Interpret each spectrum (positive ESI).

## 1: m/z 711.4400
86.096 100 C5H12N+
101.071 7 C4H9N2O+
130.050 15 C5H8NO3+
147.076 61 C5H11N2O3+
177.055 3
183.149 54 C10H19N2O+
197.129 9 C10H17N2O2+
211.144 36 C11H19N2O2+
226.119 7 C10H16N3O3+
242.150 27 C11H20N3O3+
243.170 22 C12H23N2O3+
260.160 16 C11H22N3O4+
339.203 8
355.233 6
356.255 18
357.213 80
470.296 3
548.308 6 C27H42N5O7+
ID: C33H59N8O9+; most likely C33H58N8O9 as [M+H]+. No structure assigned. RT = 169 s

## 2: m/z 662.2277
86.096 4
109.028 3
145.028 11 C9H5O2+
177.055 100 C10H9O3+
ID: C28H40NO17+; most likely C28H36O17 as [M+NH4]+. No structure assigned. RT = 174 s

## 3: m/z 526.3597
86.097 32 C5H12N+
120.081 5 C8H10N+
157.134 12 C8H17N2O+
183.149 8 C10H19N2O+
185.128 17 C9H17N2O2+
211.144 6 C11H19N2O2+
229.155 100 C11H21N2O3+
233.128 2
282.182 3
298.212 4
342.240 8 C17H32N3O4+
ID: C26H48N5O6+; most likely C26H47N5O6 as [M+H]+. No structure assigned. RT = 181 s

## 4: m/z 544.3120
86.097 32 C5H12N+
116.071 3
120.081 4
141.102 29 C7H13N2O+
157.134 3
169.097 36 C8H13N2O2+
183.149 7 C10H19N2O+
185.129 3
211.144 8 C11H19N2O2+
213.124 5 C10H17N2O3+
229.155 3
263.139 100 C14H19N2O3+
264.170 3
282.181 7 C14H24N3O3+
360.192 6 C19H26N3O4+
376.224 6 C20H30N3O4+
424.241 3
544.315 11 C28H42N5O6+ precursor
ID: C28H42N5O6+; most likely C28H41N5O6 as [M+H]+. No structure assigned. RT = 173 s

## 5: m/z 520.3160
86.096 100 C5H12N+
110.071 17 C5H8N3+
120.081 22 C8H10N+
129.066 6 C5H9N2O2+
131.118 18 C6H15N2O+
171.113 6 C8H15N2O2+
196.144 9 C10H18N3O+
197.128 8 C10H17N2O2+
214.155 9 C10H20N3O2+
225.124 9 C11H17N2O3+
230.139 8
242.150 45 C11H20N3O3+
263.175 15 C15H23N2O2+
279.170 11 C15H23N2O3+
291.169 6
293.185 7 C16H25N2O3+
436.279 8 C23H38N3O5+ (loss of C3H4N2O)
520.316 9 C26H42N5O6+ precursor
ID: C26H42N5O6+; most likely C26H41N5O6 as [M+H]+. No structure assigned. RT = 174 s.
Chance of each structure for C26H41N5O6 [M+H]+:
  CC(C)CC(N)C(=O)NC(CCC(N)=O)C(=O)NC(CC(C)C)C(=O)NC(Cc1ccccc1)C(=O)O (in silico) (9%)
  CCC(C)C(NC(=O)C(CCC(N)=O)NC(=O)C(N)CC(C)C)C(=O)NC(Cc1ccccc1)C(=O)O (in silico) (3%)
  not listed (88%)

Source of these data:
Organism or sample type: Zea mays
Mass spectrometer: Q-Exactive
Preparation in this study: Plant tissue extracts analysed by untargeted LC-MS/MS on a Q-Exactive.
Sample metadata: treatment: uninoculated control; material: seed; time: time point T2
Data set: Corn Time Laps II
Keywords: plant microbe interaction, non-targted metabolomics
